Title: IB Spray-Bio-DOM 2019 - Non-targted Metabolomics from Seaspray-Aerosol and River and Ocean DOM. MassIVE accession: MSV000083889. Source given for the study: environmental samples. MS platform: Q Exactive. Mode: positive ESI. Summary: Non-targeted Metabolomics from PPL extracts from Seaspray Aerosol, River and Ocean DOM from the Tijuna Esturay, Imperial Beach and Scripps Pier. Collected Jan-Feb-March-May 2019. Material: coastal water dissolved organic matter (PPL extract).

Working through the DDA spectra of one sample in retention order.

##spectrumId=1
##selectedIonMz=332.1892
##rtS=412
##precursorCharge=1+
'332.189': 10 (precursor)
'314.179': 4
'296.168': 14 (C16H26NO2S+ (2 H2O lost))
'270.188': 9 (C15H28NOS+ (CH2O3 lost))
'248.132': 100 (C11H22NO3S+ (C5H8O lost))
'230.121': 4 (C11H20NO2S+ (C5H10O2 lost))
'213.095': 4 (C11H17O2S+ (C5H13NO2 lost))
'202.126': 36 (C10H20NOS+ (C6H10O3 lost))
'198.149': 19 (C11H20NO2+ (C5H10O2S lost))
'186.131': 12 (C10H20NS+ (C6H10O4 lost))
'184.116': 26 (C10H18NS+ (C6H12O4 lost))
'169.105': 37 (C10H17S+ (C6H13NO4 lost))
'167.089': 19 (C10H15S+ (C6H15NO4 lost))
'141.073': 4
'135.117': 4
'133.101': 3
'127.058': 9 (C7H11S+)
'114.037': 3
'109.101': 4
'107.086': 4 (C8H11+)
'102.091': 7 (C5H12NO+)
'93.070': 5 (C7H9+)
Ion C16H30NO4S+, likely [M+H]+ of C16H29NO4S; structure open. Confidence 0.91.

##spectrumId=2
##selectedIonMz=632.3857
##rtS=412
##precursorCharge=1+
'319.176': 1
'275.149': 2
'245.139': 1
'231.123': 3
'215.128': 3
'201.112': 100 (C10H17O4+)
'187.097': 5 (C9H15O4+)
'177.112': 4
'175.097': 1
'169.086': 17 (C9H13O3+)
'143.070': 6 (C7H11O3+)
'141.091': 2
'133.086': 13 (C6H13O3+)
'131.070': 2
'125.060': 4 (C7H9O2+)
'113.096': 2
'111.081': 3
'103.039': 2
'97.065': 2
'89.060': 20 (C4H9O2+)
'87.044': 4 (C4H7O2+)
'81.070': 1
Ion C28H58NO14+, likely [M+NH4]+ of C28H54O14; structure open. Confidence 0.99.
Ranked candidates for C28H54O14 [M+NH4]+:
  COC(=O)CCCCCC(=O)OCCOCCOCCOCCOCCOCCOCCOCCOCCOCCO (in silico): 9%
  O=C(O)CCCCCCC(=O)OCCOCCOCCOCCOCCOCCOCCOCCOCCOCCO (in silico): 3%
  something else: 88%

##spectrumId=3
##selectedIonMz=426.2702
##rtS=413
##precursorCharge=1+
'408.231': 99
'363.239': 11 (C18H35O7+ (CH5NO2 lost))
'345.227': 15 (C18H33O6+ (CH7NO3 lost))
'333.228': 16 (C17H33O6+ (C2H7NO3 lost))
'289.201': 10 (C15H29O5+ (C4H11NO4 lost))
'245.175': 13 (C13H25O4+ (C6H15NO5 lost))
'215.128': 8 (C11H19O4+)
'201.149': 14 (C11H21O3+)
'191.128': 6 (C9H19O4+)
'183.138': 28 (C11H19O2+)
'157.123': 8 (C9H17O2+)
'147.102': 12 (C7H15O3+)
'139.112': 41 (C9H15O+)
'121.101': 15 (C9H13+)
'121.087': 5 (C5H13O3+)
'103.075': 100 (C5H11O2+)
'103.039': 23 (C4H7O3+)
'95.086': 6 (C7H11+)
'93.070': 7 (C7H9+)
'89.060': 8 (C4H9O2+)
'87.044': 8 (C4H7O2+)
'81.070': 9 (C6H9+)
Ion C19H40NO9+, likely [M+NH4]+ of C19H36O9; structure open. Confidence 0.94.
